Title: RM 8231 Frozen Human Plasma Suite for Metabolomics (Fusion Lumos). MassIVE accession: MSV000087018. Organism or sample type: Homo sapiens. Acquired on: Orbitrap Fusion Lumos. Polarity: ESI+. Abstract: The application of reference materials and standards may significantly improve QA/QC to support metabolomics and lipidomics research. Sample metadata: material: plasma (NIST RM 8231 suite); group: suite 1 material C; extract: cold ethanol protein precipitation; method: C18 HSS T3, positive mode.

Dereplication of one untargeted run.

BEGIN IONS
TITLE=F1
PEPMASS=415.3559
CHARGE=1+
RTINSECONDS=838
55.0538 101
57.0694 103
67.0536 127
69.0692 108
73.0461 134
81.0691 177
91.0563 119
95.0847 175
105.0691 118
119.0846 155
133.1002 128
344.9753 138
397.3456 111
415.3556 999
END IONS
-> Ion formula C28H47O2+; adduct and structure open.

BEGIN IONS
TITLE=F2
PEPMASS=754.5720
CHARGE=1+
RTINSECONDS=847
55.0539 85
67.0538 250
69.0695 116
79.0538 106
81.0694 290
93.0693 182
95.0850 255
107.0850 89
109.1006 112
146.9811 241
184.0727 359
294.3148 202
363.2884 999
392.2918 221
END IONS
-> Ion formula C43H81NO7P+; adduct and structure open. Class: Glycerophospholipids.
